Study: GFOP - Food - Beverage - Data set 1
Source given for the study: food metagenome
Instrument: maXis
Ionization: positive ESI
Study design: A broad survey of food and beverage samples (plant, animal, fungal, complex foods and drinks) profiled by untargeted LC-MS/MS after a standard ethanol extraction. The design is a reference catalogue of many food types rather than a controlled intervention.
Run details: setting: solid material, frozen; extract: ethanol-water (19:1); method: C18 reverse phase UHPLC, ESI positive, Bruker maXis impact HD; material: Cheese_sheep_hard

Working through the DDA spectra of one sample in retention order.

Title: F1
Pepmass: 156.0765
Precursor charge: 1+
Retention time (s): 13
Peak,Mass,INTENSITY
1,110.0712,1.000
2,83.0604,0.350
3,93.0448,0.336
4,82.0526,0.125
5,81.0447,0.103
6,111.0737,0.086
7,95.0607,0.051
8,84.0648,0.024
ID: C6H9N3O2, seen as [M+H]+. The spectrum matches histidine, NC(Cc1cnc[nH]1)C(=O)O (MSI level 2). Belongs to Organic acids and derivatives / Carboxylic acids and derivatives.
Fragment ions: 81.0447: C4H5N2+ (loss of C2H5NO2); 83.0604: C4H7N2+ (loss of C2H3NO2); 93.0448: C5H5N2+ (loss of CH5NO2); 95.0607: C5H7N2+ (loss of CH3NO2); 110.0712: C5H8N3+ histidine immonium

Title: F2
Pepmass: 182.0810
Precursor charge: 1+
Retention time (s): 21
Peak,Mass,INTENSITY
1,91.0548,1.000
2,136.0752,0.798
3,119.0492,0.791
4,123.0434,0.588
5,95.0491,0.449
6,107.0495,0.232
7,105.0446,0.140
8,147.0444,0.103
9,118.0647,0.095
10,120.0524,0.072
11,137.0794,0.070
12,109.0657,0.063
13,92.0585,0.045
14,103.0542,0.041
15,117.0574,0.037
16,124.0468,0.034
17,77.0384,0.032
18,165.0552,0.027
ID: [M+H]+, C9H11NO3, NC(Cc1ccc(O)cc1)C(=O)O, Tyrosine [level 2]. Class: Organic acids and derivatives > Carboxylic acids and derivatives.
Fragment ions: 77.0384: C6H5+ phenyl; 91.0548: C7H7+ benzyl/tropylium; 95.0491: C6H7O+ (loss of C3H5NO2); 103.0542: C8H7+ (loss of CH5NO3); 107.0495: C7H7O+ hydroxybenzyl; 118.0647: C8H8N+ (loss of CH2O2 + H2O); 119.0492: C8H7O+ (loss of CH5NO2); 123.0434: C7H7O2+ (loss of C2H5NO); 136.0752: C8H10NO+ tyrosine immonium; 147.0444: C9H7O2+ (loss of H2O + NH3); 165.0552: C9H9O3+ (loss of NH3)

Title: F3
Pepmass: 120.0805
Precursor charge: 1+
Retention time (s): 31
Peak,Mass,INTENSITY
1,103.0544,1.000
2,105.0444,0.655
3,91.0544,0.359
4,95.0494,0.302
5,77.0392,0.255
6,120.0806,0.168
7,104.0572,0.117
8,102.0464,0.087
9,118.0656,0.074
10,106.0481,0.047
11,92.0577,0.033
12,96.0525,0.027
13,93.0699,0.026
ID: Ion formula C8H10N+; adduct and structure open. Possibly formed in the source. Estimated probability 1.00.
Fragment ions: 77.0392: C6H5+ (loss of C2H5N); 91.0544: C7H7+ (loss of CH3N); 103.0544: C8H7+ (loss of NH3); 120.0806: C8H10N+ (precursor)

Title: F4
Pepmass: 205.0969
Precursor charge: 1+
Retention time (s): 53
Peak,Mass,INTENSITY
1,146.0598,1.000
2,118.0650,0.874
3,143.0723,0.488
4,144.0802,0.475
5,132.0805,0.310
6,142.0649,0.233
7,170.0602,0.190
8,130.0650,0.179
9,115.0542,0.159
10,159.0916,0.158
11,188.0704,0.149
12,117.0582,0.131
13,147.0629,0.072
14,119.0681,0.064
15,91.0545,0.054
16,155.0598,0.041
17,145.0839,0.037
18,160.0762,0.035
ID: C11H12N2O2, seen as [M+H]+. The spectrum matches Tryptophan, NC(Cc1c[nH]c2ccccc12)C(=O)O (MSI level 2). (Organoheterocyclic compounds / Indoles and derivatives).
Fragment ions: 91.0545: C7H7+; 115.0542: C9H7+ (loss of C2H6N2O2); 118.0650: C8H8N+ (loss of C3H5NO2); 130.0650: C9H8N+ indolylmethyl (quinolinium); 132.0805: C9H10N+ (loss of C2H3NO2); 142.0649: C10H8N+ (loss of CH5NO2); 143.0723: C10H9N+•; 144.0802: C10H10N+ (loss of CH3NO2); 146.0598: C9H8NO+ (loss of C2H5NO); 159.0916: C10H11N2+ tryptophan immonium; 170.0602: C11H8NO+ (loss of H2O + NH3); 188.0704: C11H10NO2+ (loss of NH3)

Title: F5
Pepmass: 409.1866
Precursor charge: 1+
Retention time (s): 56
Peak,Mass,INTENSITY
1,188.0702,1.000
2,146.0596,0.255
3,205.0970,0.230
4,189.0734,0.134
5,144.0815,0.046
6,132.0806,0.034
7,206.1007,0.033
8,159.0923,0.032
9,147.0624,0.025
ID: Ion formula C22H25N4O4+; adduct and structure open. Likely class: Indoles and derivatives. Estimated probability 0.99.
Chance of each structure for C11H12N2O2 [2M+H]+: Tryptophan, NC(Cc1c[nH]c2ccccc12)C(=O)O, p=0.30; not listed, p=0.70
Fragment ions: 144.0815: C10H10N+; 146.0596: C9H8NO+; 188.0702: C11H10NO2+; 205.0970: C11H13N2O2+

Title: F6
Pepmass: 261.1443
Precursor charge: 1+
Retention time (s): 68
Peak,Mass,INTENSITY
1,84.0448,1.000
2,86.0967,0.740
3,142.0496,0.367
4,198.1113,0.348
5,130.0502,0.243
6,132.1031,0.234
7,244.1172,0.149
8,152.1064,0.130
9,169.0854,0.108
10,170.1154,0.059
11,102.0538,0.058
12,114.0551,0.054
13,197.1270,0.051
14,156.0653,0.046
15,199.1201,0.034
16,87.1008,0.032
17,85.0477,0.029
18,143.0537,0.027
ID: Neutral formula C11H20N2O5 ([M+H]+); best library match gamma-Glutamylleucine, SMILES CC(C)CC(NC(=O)CCC(N)C(=O)O)C(=O)O. No standard was run, so an isomer is possible. Compound class: Carboxylic acids and derivatives.
Fragment ions: 84.0448: C4H6NO+; 86.0967: C5H12N+; 114.0551: C5H8NO2+; 130.0502: C5H8NO3+; 142.0496: C6H8NO3+; 152.1064: C9H14NO+; 198.1113: C10H16NO3+ (loss of CH5NO2)

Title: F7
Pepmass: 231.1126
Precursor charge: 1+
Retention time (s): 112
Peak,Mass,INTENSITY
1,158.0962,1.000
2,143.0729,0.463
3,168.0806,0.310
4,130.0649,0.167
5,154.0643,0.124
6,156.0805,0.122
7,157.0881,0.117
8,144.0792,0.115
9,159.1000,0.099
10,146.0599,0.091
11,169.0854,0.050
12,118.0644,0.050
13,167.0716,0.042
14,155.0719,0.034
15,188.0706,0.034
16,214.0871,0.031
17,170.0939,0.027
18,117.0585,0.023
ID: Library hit: Tetrahydroharman-3-carboxylic acid; C13H14N2O2; [M+H]+; CC1NC(C(=O)O)Cc2c1[nH]c1ccccc21. (Alkaloids and derivatives / Harmala alkaloids).
Fragment ions: 118.0644: C8H8N+; 130.0649: C9H8N+ indolylmethyl (quinolinium); 143.0729: C10H9N+•; 146.0599: C9H8NO+ (loss of C4H7NO); 154.0643: C11H8N+ (loss of C2H7NO2); 156.0805: C11H10N+ (loss of C2H5NO2); 157.0881: C11H11N+•; 158.0962: C11H12N+ (loss of C2H3NO2); 168.0806: C12H10N+ (loss of CH5NO2); 188.0706: C11H10NO2+ (loss of C2H5N)

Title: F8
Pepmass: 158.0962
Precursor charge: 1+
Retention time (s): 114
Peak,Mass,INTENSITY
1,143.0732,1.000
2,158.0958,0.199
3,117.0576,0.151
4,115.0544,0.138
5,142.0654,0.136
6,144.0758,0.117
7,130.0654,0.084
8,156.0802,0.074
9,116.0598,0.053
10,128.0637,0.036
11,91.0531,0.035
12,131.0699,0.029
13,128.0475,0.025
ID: Ion formula C11H12N+; adduct and structure open. Possibly formed in the source. Estimated probability 1.00. Co-elutes with F7, which gives this ion as a fragment: possibly formed in the source.
Fragment ions: 115.0544: C9H7+ (loss of C2H5N); 117.0576: C8H7N+•; 130.0654: C9H8N+ (loss of C2H4); 142.0654: C10H8N+ (loss of CH4); 143.0732: C10H9N+•; 158.0958: C11H12N+ (precursor)

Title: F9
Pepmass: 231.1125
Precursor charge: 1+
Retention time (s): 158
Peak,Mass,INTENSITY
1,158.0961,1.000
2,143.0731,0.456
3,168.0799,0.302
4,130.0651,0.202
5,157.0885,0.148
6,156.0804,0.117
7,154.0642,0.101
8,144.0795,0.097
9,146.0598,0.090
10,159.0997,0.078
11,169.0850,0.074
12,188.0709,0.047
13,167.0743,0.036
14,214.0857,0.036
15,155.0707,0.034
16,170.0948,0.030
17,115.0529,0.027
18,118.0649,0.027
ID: Tetrahydroharman-3-carboxylic acid, C13H14N2O2, [M+H]+, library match (level 2). SMILES [nH]1c2c(c3ccccc13)CC(C(=O)O)NC2C. Class: Alkaloids and derivatives / Harmala alkaloids.
Fragment ions: 118.0649: C8H8N+; 130.0651: C9H8N+ indolylmethyl (quinolinium); 143.0731: C10H9N+•; 146.0598: C9H8NO+ (loss of C4H7NO); 154.0642: C11H8N+ (loss of C2H7NO2); 156.0804: C11H10N+ (loss of C2H5NO2); 157.0885: C11H11N+•; 158.0961: C11H12N+ (loss of C2H3NO2); 168.0799: C12H10N+ (loss of CH5NO2); 188.0709: C11H10NO2+ (loss of C2H5N); 214.0857: C13H12NO2+ (loss of NH3)

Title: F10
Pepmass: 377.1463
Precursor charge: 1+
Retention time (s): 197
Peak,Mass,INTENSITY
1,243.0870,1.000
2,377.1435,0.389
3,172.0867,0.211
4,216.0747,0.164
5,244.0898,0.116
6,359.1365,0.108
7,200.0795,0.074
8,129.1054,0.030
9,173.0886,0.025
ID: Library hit: Riboflavin; C17H20N4O6; [M+H]+; Cc1cc2nc3c(=O)[nH]c(=O)nc-3n(CC(O)C(O)C(O)CO)c2cc1C. Belongs to Pteridines and derivatives.
Fragment ions: 172.0867: C10H10N3+; 216.0747: C8H12N2O5+•; 377.1435: C17H21N4O6+ (precursor)

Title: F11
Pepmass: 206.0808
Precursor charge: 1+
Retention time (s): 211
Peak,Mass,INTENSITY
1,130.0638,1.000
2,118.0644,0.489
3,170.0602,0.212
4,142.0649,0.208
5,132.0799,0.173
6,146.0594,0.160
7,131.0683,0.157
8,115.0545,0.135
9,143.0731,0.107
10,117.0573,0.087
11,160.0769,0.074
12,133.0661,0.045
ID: Neutral formula C11H11NO3 ([M+H]+); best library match Indolelactic acid, SMILES O=C(O)C(O)Cc1c[nH]c2ccccc12. Belongs to Indoles and derivatives.
Fragment ions: 115.0545: C9H7+ (loss of C2H5NO3); 118.0644: C8H8N+ (loss of C3H4O3); 132.0799: C9H10N+ (loss of C2H2O3); 142.0649: C10H8N+ (loss of CH2O2 + H2O); 143.0731: C10H9N+•; 146.0594: C9H8NO+ (loss of C2H4O2); 170.0602: C11H8NO+ (loss of 2 H2O)

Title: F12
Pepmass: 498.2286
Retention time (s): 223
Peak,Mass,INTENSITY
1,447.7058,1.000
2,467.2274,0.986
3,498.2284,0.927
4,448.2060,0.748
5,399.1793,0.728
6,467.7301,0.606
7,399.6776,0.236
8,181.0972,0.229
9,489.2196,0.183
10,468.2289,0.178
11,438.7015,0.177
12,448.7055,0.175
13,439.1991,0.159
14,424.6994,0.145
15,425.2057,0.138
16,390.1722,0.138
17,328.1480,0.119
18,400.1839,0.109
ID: Unknown.

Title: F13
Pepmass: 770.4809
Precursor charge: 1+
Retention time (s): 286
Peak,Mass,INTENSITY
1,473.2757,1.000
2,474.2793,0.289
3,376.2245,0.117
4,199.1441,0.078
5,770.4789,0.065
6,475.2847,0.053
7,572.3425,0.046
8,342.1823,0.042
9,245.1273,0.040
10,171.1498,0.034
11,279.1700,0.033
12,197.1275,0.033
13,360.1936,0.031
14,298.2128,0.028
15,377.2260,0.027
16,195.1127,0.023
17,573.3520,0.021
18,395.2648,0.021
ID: Likely formula C40H63N7O8 ([M+H]+, ion C40H64N7O8+). Likely class: Polypeptides. Estimated probability 0.96.
Chance of each structure for C40H63N7O8 [M+H]+: CC(C)CC(NC(=O)C(Cc1ccccc1)NC(=O)C1CCCN1C(=O)C1CCCN1C(=O)C(NC(=O)C(NC(=O)C(N)C(C)C)C(C)C)C(C)C)C(=O)O (in silico), p=0.15; not listed, p=0.85
Fragment ions: 199.1441: C10H19N2O2+; 376.2245: C21H26N7+; 473.2757: C25H37N4O5+; 572.3425: C30H46N5O6+; 770.4789: C40H64N7O8+ (precursor)

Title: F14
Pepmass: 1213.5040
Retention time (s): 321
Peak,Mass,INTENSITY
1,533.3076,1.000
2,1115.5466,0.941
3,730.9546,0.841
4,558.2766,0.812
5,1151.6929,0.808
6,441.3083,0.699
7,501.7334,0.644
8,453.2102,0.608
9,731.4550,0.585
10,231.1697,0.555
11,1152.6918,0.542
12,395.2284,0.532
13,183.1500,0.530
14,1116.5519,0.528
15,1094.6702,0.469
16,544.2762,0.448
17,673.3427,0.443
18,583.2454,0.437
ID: Unassigned.

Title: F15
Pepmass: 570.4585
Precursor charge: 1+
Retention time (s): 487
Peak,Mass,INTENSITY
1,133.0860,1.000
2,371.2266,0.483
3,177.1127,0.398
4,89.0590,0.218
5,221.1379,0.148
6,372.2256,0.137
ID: Likely formula C29H60O9 ([M+NH4]+, ion C29H64NO9+). Likely class: Organooxygen compounds. Estimated probability 0.93.
Chance of each structure for C29H60O9 [M+NH4]+: CCCCCCCCCCCC(C)OCCOCCOCCOCCOCCOCCOCCOCCO, p=0.26; CCCCCCCCCCCCCOCCOCCOCCOCCOCCOCCOCCOCCO, p=0.14; CCCCCCCCCCC(CC)OCCOCCOCCOCCOCCOCCOCCOCCO (in silico), p=0.04; CCCCCCC(CCCCCC)OCCOCCOCCOCCOCCOCCOCCOCCO (in silico), p=0.03; not listed, p=0.53
Fragment ions: 89.0590: C4H9O2+; 133.0860: C6H13O3+; 177.1127: C8H17O4+; 221.1379: C10H21O5+; 371.2266: C16H35O9+

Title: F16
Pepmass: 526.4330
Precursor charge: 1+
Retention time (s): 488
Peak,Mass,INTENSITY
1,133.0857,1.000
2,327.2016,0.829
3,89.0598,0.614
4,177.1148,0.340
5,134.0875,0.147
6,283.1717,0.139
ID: Ion formula C27H60NO8+; adduct and structure open. Likely class: Organooxygen compounds. Estimated probability 0.99.
Fragment ions: 327.2016: C14H31O8+

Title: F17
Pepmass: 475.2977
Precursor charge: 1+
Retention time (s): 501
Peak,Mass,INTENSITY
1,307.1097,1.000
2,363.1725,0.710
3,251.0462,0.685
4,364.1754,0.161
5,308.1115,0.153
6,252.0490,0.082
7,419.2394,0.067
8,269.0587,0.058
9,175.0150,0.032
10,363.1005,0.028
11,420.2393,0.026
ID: Likely formula C28H43O4P ([M+H]+, ion C28H44O4P+). Likely class: Organic phosphoric acids and derivatives. Estimated probability 0.90.
Chance of each structure for C28H43O4P [M+H]+: bis(2,4-ditert-butylphenyl) hydrogen phosphate, CC(C)(C)c1ccc(OP(=O)(O)Oc2ccc(C(C)(C)C)cc2C(C)(C)C)c(C(C)(C)C)c1, p=0.30; bis(2,6-ditert-butylphenyl) hydrogen phosphate, CC(C)(C)c1cccc(C(C)(C)C)c1OP(=O)(O)Oc1c(C(C)(C)C)cccc1C(C)(C)C, p=0.07; CC(C)(C)CC(C)(C)c1ccc(OP(=O)(O)Oc2ccc(C(C)(C)CC(C)(C)C)cc2)cc1, p=0.04; bis(3,5-ditert-butylphenyl) hydrogen phosphate, CC(C)(C)c1cc(OP(=O)(O)Oc2cc(C(C)(C)C)cc(C(C)(C)C)c2)cc(C(C)(C)C)c1, p=0.03; not listed, p=0.56
Fragment ions: 251.0462: C12H12O4P+; 307.1097: C16H20O4P+; 363.1725: C20H28O4P+
